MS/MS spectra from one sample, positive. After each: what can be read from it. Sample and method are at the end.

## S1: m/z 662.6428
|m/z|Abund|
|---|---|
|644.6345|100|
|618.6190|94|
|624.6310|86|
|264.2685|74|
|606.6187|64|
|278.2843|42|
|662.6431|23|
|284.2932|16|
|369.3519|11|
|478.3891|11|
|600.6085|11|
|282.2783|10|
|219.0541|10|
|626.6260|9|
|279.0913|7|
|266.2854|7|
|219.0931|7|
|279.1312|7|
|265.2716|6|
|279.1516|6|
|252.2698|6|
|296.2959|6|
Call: [M+H]+ of Cer 43:2;O2, C43H83NO3 (rule-based lipid annotation). It comes off at 8.7 min.
Peak assignments: 252.2698: C17H34N+ | 264.2685: C18H34N+ | 266.2854: C18H36N+ | 278.2843: C19H36N+ | 282.2783: C18H36NO+ | 284.2932: C18H38NO+ | 296.2959: C19H38NO+ | 600.6085: C41H78NO+ | 606.6187: C40H80NO2+ | 618.6190: C41H80NO2+ | 624.6310: C40H82NO3+ | 626.6260: C43H80NO+ | 644.6345: C43H82NO2+ | 662.6431: C43H84NO3+ (precursor)

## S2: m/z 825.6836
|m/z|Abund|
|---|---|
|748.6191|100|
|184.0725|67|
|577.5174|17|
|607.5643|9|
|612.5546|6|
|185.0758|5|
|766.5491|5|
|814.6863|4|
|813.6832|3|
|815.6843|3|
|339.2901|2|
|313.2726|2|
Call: Precursor ion composition C48H94N2O6P+; no structure assigned. It comes off at 8.0 min.
Peak assignments: 184.0725: C5H15NO4P+

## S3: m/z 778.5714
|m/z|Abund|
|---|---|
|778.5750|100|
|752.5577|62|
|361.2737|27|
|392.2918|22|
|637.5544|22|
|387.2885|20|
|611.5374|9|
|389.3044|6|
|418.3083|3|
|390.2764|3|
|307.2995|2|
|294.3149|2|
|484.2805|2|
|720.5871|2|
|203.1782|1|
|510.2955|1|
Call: C45H81NO7P+; most likely C45H80NO7P as [M+H]+. No structure assigned. It comes off at 7.4 min.
Peak assignments: 361.2737: C23H37O3+ | 387.2885: C25H39O3+ | 389.3044: C25H41O3+ | 611.5374: C41H71O3+ | 637.5544: C43H73O3+ | 752.5577: C43H79NO7P+ | 778.5750: C45H81NO7P+ (precursor)

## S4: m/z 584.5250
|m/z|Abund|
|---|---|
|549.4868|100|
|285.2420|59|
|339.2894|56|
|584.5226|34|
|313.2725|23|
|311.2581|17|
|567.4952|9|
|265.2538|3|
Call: DG 32:1, C35H66O5, [M+NH4]+; diacylglycerol by its class-specific fragments. Only the total of carbons and double bonds is known. It comes off at 7.4 min.
Peak assignments: 285.2420: C17H33O3+ | 311.2581: C19H35O3+ | 313.2725: C19H37O3+ | 339.2894: C21H39O3+ | 549.4868: C35H65O4+ | 567.4952: C35H67O5+ | 584.5226: C35H70NO5+ (precursor)

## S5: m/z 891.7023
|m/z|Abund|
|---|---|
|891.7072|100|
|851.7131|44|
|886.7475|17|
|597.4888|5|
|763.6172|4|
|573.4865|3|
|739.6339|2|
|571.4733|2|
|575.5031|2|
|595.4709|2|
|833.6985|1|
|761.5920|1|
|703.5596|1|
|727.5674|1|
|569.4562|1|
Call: Best ion formula, uncertain: C55H96NaO7+. It comes off at 8.8 min.

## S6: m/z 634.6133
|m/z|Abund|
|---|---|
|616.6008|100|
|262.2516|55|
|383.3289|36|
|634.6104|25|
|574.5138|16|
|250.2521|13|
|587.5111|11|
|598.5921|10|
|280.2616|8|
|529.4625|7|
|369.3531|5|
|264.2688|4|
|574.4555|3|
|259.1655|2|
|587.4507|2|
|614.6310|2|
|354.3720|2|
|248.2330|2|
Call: C41H80NO3+; most likely C41H79NO3 as [M+H]+. No structure assigned. It comes off at 8.4 min.
Peak assignments: 250.2521: C17H32N+ | 262.2516: C18H32N+ | 264.2688: C18H34N+ | 280.2616: C18H34NO+ | 598.5921: C41H76NO+ | 616.6008: C41H78NO2+ | 634.6104: C41H80NO3+ (precursor)

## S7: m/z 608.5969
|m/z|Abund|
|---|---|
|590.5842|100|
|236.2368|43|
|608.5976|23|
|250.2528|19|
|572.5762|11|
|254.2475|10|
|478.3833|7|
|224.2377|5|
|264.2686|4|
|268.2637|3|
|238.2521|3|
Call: The ion is C39H78NO3+. It comes off at 8.3 min.
Peak assignments: 224.2377: C15H30N+ | 236.2368: C16H30N+ | 250.2528: C17H32N+ | 254.2475: C16H32NO+ | 264.2686: C18H34N+ | 572.5762: C39H74NO+ | 590.5842: C39H76NO2+ | 608.5976: C39H78NO3+ (precursor)

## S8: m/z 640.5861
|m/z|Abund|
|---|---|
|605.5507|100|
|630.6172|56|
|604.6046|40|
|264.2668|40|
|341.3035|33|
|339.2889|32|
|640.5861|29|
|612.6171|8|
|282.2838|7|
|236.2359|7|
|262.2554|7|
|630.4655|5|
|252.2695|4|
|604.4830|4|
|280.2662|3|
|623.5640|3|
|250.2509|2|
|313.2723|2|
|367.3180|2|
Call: The ion is C39H78NO5+. Likely class: Glycerolipids. It comes off at 8.5 min.
Peak assignments: 236.2359: C16H30N+ | 252.2695: C17H34N+ | 264.2668: C18H34N+ | 339.2889: C21H39O3+ | 341.3035: C21H41O3+ | 605.5507: C39H73O4+ | 640.5861: C39H78NO5+ (precursor)

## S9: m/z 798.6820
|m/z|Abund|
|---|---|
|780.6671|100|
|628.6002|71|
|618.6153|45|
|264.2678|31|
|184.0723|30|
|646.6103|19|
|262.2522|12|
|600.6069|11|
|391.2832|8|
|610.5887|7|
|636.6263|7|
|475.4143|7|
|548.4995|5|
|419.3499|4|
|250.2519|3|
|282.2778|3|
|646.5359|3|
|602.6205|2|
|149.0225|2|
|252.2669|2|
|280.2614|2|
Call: HexCer 41:1;O2, C47H91NO8, [M+H]+; hexosylceramide by its class-specific fragments. Only the total of carbons and double bonds is known. It comes off at 8.2 min.
Peak assignments: 262.2522: C18H32N+ | 264.2678: C18H34N+ | 391.2832: C24H39O4+ | 419.3499: C27H47O3+ | 548.4995: C35H66NO3+ | 600.6069: C41H78NO+ | 618.6153: C41H80NO2+ | 636.6263: C41H82NO3+ | 646.6103: C42H80NO3+ | 780.6671: C47H90NO7+

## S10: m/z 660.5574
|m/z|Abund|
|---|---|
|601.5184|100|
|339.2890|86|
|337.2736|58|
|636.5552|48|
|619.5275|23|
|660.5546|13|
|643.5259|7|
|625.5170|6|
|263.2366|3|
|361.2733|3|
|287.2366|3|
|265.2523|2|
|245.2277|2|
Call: The ion is C41H74NO5+. It comes off at 7.7 min.
Peak assignments: 337.2736: C21H37O3+ | 339.2890: C21H39O3+ | 601.5184: C39H69O4+ | 619.5275: C39H71O5+ | 625.5170: C41H69O4+ | 643.5259: C41H71O5+ | 660.5546: C41H74NO5+ (precursor)

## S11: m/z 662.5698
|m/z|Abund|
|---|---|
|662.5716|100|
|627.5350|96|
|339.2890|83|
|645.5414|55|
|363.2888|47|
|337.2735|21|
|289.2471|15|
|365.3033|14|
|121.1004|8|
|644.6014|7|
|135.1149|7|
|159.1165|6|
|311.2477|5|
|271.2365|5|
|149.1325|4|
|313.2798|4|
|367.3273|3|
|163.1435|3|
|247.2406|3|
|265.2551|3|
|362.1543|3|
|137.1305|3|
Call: DG 18:1_20:3, C41H72O5, [M+NH4]+; diacylglycerol by its class-specific fragments. It comes off at 7.9 min.
Peak assignments: 121.1004: C9H13+ | 149.1325: C11H17+ | 159.1165: C12H15+ | 337.2735: C21H37O3+ | 339.2890: C21H39O3+ | 363.2888: C23H39O3+ | 365.3033: C23H41O3+ | 627.5350: C41H71O4+ | 645.5414: C41H73O5+ | 662.5716: C41H76NO5+ (precursor)

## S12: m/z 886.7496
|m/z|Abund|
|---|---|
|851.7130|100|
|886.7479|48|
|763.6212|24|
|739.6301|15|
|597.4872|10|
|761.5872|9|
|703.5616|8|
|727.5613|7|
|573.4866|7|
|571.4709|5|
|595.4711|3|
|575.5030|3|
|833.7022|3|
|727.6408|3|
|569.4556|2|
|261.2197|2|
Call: Best ion formula, uncertain: C55H100NO7+. It comes off at 8.8 min.
Peak assignments: 571.4709: C37H63O4+ | 573.4866: C37H65O4+ | 597.4872: C39H65O4+ | 851.7130: C55H95O6+ | 886.7479: C55H100NO7+ (precursor)

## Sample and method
Organism or sample type: Homo sapiens
Material: plasma
Study: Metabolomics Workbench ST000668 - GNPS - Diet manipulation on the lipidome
